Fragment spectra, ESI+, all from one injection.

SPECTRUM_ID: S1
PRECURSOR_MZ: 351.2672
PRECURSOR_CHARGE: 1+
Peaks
• 95.085  0.12 = C7H11+
• 107.085  0.12 = C8H11+
• 109.101  0.13 = C8H13+
• 119.085  0.09 = C9H11+
• 135.080  0.36 = C9H11O+
• 145.101  0.24 = C11H13+
• 185.132  0.10 = C14H17+
• 187.148  0.26 = C14H19+
• 215.179  0.19 = C16H23+
• 227.179  0.11 = C17H23+
• 281.190  0.12 = C20H25O+ (loss of C5H10)
• 323.272  0.16 = C24H35+ (loss of CO)
• 333.257  0.18 = C25H33+ (loss of H2O)
• 351.267  1.00 = C25H35O+ (precursor)
END
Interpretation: The ion is C25H35O+. This ion alone may not settle the call. Confidence 0.97. Retention 9.1 min.

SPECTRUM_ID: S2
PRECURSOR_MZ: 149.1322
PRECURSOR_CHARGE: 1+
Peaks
• 55.055  0.02 = C4H7+ (loss of C7H10)
• 67.054  0.03 = C5H7+ (loss of C6H10)
• 69.070  0.05 = C5H9+ (loss of C6H8)
• 79.054  0.05 = C6H7+ (loss of C5H10)
• 81.070  0.18 = C6H9+ (loss of C5H8)
• 91.054  0.03 = C7H7+ (loss of C4H10)
• 93.070  0.46 = C7H9+ (loss of C4H8)
• 94.073  0.03
• 105.070  0.02 = C8H9+ (loss of C3H8)
• 107.085  0.31 = C8H11+ (loss of C3H6)
• 121.028  0.02
• 121.064  0.02
• 121.101  0.22 = C9H13+ (loss of C2H4)
• 149.132  1.00 = C11H17+ (precursor)
END
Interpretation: The ion is C11H17+. Confidence 1.00. Retention 9.2 min.

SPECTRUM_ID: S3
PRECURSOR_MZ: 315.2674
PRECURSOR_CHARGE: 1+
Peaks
• 57.034  0.31 = C3H5O+
• 95.085  0.24 = C7H11+
• 109.101  0.29 = C8H13+
• 119.085  0.21 = C9H11+
• 121.101  0.18 = C9H13+
• 133.101  0.33 = C10H13+
• 163.148  0.22 = C12H19+
• 187.148  0.26 = C14H19+
• 227.179  0.19 = C17H23+ (loss of C5H12O)
• 229.195  0.35 = C17H25+ (loss of C5H10O)
• 257.226  0.25 = C19H29+ (loss of C3H6O)
• 273.221  0.19 = C19H29O+ (loss of C3H6)
• 297.257  0.30 = C22H33+ (loss of H2O)
• 315.267  1.00 = C22H35O+ (precursor)
END
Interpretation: The ion is C22H35O+. Confidence 0.99. Retention 9.3 min.
Structure candidates for C22H34O [M+H]+, most likely first: C=CC1(C)CC=C2C(CCC3C(C)(C(=O)CC)CCCC23C)C1: 12% | other: 88%

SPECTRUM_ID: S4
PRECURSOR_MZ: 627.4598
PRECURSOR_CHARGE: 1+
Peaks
• 109.101  0.44 = C8H13+
• 119.085  0.21 = C9H11+
• 123.044  0.29 = C7H7O2+
• 133.101  0.16 = C10H13+
• 141.054  0.25 = C7H9O3+
• 145.101  0.14 = C11H13+
• 147.116  0.25 = C11H15+
• 187.148  0.17 = C14H19+
• 189.163  0.39 = C14H21+
• 221.117  0.35 = C13H17O3+
• 273.148  0.14 = C17H21O3+
• 311.200  0.28 = C21H27O2+
• 329.210  1.00 = C21H29O3+
• 347.221  0.39 = C21H31O4+
END
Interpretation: Best ion formula, uncertain: C39H63O6+. Confidence 0.81. Retention 9.5 min.

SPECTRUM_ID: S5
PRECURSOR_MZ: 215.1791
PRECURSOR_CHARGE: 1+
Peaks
• 67.018  0.02
• 97.065  0.02
• 125.060  0.04
• 131.085  0.09 = C10H11+ (loss of C6H12)
• 139.072  0.02
• 143.070  0.02
• 145.101  1.00 = C11H13+ (loss of C5H10)
• 146.104  0.07
• 159.116  0.07 = C12H15+ (loss of C4H8)
• 173.099  0.03
• 173.132  0.21 = C13H17+ (loss of C3H6)
• 174.136  0.01
• 187.148  0.07 = C14H19+ (loss of C2H4)
• 215.179  0.37 = C16H23+ (precursor)
END
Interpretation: The ion is C16H23+. Confidence 1.00. Retention 9.5 min.

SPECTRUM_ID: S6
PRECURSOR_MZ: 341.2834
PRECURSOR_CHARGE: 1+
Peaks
• 95.085  0.75 = C7H11+
• 107.085  0.48 = C8H11+
• 109.101  0.73 = C8H13+
• 121.101  0.62 = C9H13+
• 123.117  0.58 = C9H15+
• 125.096  0.49 = C8H13O+
• 135.117  0.48 = C10H15+
• 145.101  0.54 = C11H13+
• 147.117  0.49 = C11H15+
• 149.132  0.58 = C11H17+
• 203.179  0.47 = C15H23+
• 215.179  0.60 = C16H23+
• 217.194  0.53 = C16H25+
• 341.284  1.00 = C24H37O+ (precursor)
END
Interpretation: The ion is C24H37O+. Confidence 0.99. Retention 9.5 min.

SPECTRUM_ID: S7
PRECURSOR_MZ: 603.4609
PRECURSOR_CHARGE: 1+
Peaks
• 81.070  0.20 = C6H9+
• 95.085  0.18 = C7H11+
• 109.101  0.51 = C8H13+
• 119.085  0.20 = C9H11+
• 123.044  0.30 = C7H7O2+
• 133.101  0.20 = C10H13+
• 141.054  0.26 = C7H9O3+
• 147.116  0.28 = C11H15+
• 187.148  0.19 = C14H19+
• 189.163  0.37 = C14H21+
• 221.117  0.38 = C13H17O3+
• 311.200  0.32 = C21H27O2+
• 329.210  1.00 = C21H29O3+
• 347.221  0.42 = C21H31O4+
END
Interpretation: C37H63O6+; most likely C37H62O6 as [M+H]+. No structure assigned. Confidence 0.80. Retention 9.8 min.

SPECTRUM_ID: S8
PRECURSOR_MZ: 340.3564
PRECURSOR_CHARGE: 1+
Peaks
• 57.070  0.04 = C4H9+
• 69.070  0.02 = C5H9+
• 71.085  0.02 = C5H11+
• 74.060  0.02 = C3H8NO+
• 81.070  0.01 = C6H9+
• 83.085  0.02 = C6H11+
• 88.076  0.07 = C4H10NO+
• 95.085  0.01 = C7H11+
• 97.101  0.02 = C7H13+
• 102.091  0.05 = C5H12NO+
• 116.107  0.02 = C6H14NO+
• 145.101  0.01
• 196.133  0.01
• 340.356  1.00 = C22H46NO+ (precursor)
END
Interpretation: C22H46NO+; most likely C22H45NO as [M+H]+. No structure assigned. Confidence 0.98. Retention 9.8 min.
Structure candidates for C22H45NO [M+H]+, most likely first: Docosanamide, CCCCCCCCCCCCCCCCCCCCCC(N)=O: 44% | other: 56%

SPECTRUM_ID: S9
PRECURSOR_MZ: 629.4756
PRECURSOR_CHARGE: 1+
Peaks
• 95.049  0.12 = C6H7O+
• 109.101  0.34 = C8H13+
• 119.085  0.17 = C9H11+
• 123.044  0.27 = C7H7O2+
• 133.101  0.14 = C10H13+
• 141.054  0.21 = C7H9O3+
• 147.116  0.21 = C11H15+
• 187.148  0.13 = C14H19+
• 189.163  0.33 = C14H21+
• 221.116  0.30 = C13H17O3+
• 273.148  0.13 = C17H21O3+
• 311.200  0.27 = C21H27O2+
• 329.210  1.00 = C21H29O3+
• 347.221  0.40 = C21H31O4+
END
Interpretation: The ion is C39H65O6+. Confidence 0.95. Retention 9.8 min.

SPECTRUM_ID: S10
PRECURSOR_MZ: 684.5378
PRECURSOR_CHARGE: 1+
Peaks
• 60.045  0.75 = C2H6NO+
• 67.054  0.63 = C5H7+
• 81.070  0.28 = C6H9+
• 95.085  0.32 = C7H11+
• 109.101  1.00 = C8H13+
• 110.104  0.24
• 119.085  0.33 = C9H11+
• 173.117  0.27 = C9H17O3+
• 264.268  0.36 = C18H34N+
• 282.278  0.71 = C18H36NO+
• 383.241  0.30 = C21H35O6+
• 384.245  0.36
• 494.392  0.54
• 666.637  0.49
END
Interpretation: HexCer 18:1;O2/15:1, C39H73NO8, [M+H]+; hexosylceramide by its class-specific fragments. Retention 9.9 min.

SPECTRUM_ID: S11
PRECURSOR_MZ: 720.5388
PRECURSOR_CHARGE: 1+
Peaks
• 67.054  0.81 = C5H7+
• 69.070  0.22 = C5H9+
• 81.070  0.75 = C6H9+
• 83.085  0.23 = C6H11+
• 93.070  0.39 = C7H9+
• 95.085  0.56 = C7H11+
• 107.085  0.25 = C8H11+
• 109.101  0.99 = C8H13+
• 133.101  0.19 = C10H13+
• 149.132  0.35 = C11H17+
• 173.117  0.27 = C9H17O3+
• 423.273  1.00 = C24H39O6+
• 491.372  0.74 = C30H51O5+
• 531.403  0.71 = C33H55O5+
END
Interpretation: C42H74NO8+; most likely C42H70O8 as [M+NH4]+. No structure assigned. Confidence 0.76. Retention 9.9 min.

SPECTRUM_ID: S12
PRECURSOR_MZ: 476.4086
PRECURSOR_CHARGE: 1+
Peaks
• 57.070  0.21 = C4H9+
• 69.070  0.08 = C5H9+
• 71.085  0.19 = C5H11+
• 81.070  0.13 = C6H9+
• 85.101  0.07 = C6H13+
• 95.085  0.13 = C7H11+
• 151.075  0.21 = C9H11O2+
• 165.055  0.06 = C9H9O3+
• 167.070  1.00 = C9H11O3+
• 189.091  0.06 = C12H13O2+
• 193.086  0.08 = C11H13O3+
• 207.101  0.22 = C12H15O3+
• 431.350  0.80 = C28H47O3+ (loss of C2H7N)
• 432.354  0.13
END
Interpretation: Formula C30H53NO3 ([M+H]+), rings plus double bonds: 5. No structure assigned. Retention 10.2 min.

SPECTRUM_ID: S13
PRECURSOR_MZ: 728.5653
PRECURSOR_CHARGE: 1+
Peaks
• 67.054  0.50 = C5H7+
• 71.049  0.37 = C4H7O+
• 81.070  0.16 = C6H9+
• 83.085  0.13 = C6H11+
• 95.085  0.20 = C7H11+
• 109.101  0.95 = C8H13+
• 119.085  1.00 = C9H11+
• 120.089  0.28
• 137.096  0.13 = C9H13O+
• 173.117  0.23 = C9H17O3+
• 397.257  0.54 = C22H37O6+
• 493.387  0.62 = C30H53O5+
• 494.391  0.12
• 507.403  0.30 = C31H55O5+
END
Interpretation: C41H78NO9+; most likely C41H74O9 as [M+NH4]+. No structure assigned. Confidence 0.98. Retention 10.3 min.

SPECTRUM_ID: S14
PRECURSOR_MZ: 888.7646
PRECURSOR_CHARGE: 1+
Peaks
• 67.054  0.49 = C5H7+
• 69.070  0.29 = C5H9+
• 81.070  0.83 = C6H9+
• 93.070  0.32 = C7H9+
• 95.085  1.00 = C7H11+
• 107.085  0.29 = C8H11+
• 109.101  0.43 = C8H13+
• 121.101  0.34 = C9H13+
• 135.117  0.30 = C10H15+
• 261.221  0.52 = C18H29O+
• 573.487  0.42 = C37H65O4+
• 575.499  0.27
• 599.501  0.35 = C39H67O4+
• 853.722  0.29
END
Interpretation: The ion is C55H102NO7+. Confidence 0.97. Retention 11.1 min.

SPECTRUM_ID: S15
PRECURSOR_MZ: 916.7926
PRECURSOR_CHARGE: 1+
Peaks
• 67.054  0.65 = C5H7+
• 69.070  0.42 = C5H9+
• 81.070  1.00 = C6H9+
• 83.085  0.40 = C6H11+
• 93.070  0.49 = C7H9+
• 95.085  0.98 = C7H11+
• 107.085  0.42 = C8H11+
• 109.101  0.55 = C8H13+
• 121.101  0.50 = C9H13+
• 135.117  0.54 = C10H15+
• 261.221  0.62 = C18H29O+
• 309.278  0.45 = C20H37O2+
• 599.502  0.76 = C39H67O4+
• 603.533  0.61 = C39H71O4+
END
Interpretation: The ion is C57H106NO7+. Likely class: Glycerolipids. Confidence 0.91. Retention 11.1 min.

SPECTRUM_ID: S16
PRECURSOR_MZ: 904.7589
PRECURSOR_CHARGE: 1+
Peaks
• 67.054  0.78 = C5H7+
• 71.085  0.47 = C5H11+
• 81.070  0.92 = C6H9+
• 83.085  0.32 = C6H11+
• 93.070  0.50 = C7H9+
• 95.085  1.00 = C7H11+
• 107.085  0.35 = C8H11+
• 109.101  0.60 = C8H13+
• 121.101  0.34 = C9H13+
• 133.101  0.32 = C10H13+
• 277.215  0.52 = C18H29O2+
• 575.501  0.76 = C37H67O4+
• 589.481  0.47 = C37H65O5+
• 613.481  0.46
END
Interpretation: The ion is C55H102NO8+. Confidence 0.96. Retention 11.9 min.

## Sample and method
Organism: Alternaria
MS platform: Q Exactive
Method: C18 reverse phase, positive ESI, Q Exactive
Extract: ethyl acetate
Material: fungal culture extract
Time: 3 weeks
Title: Chemical and Genetic Fungal Diversity
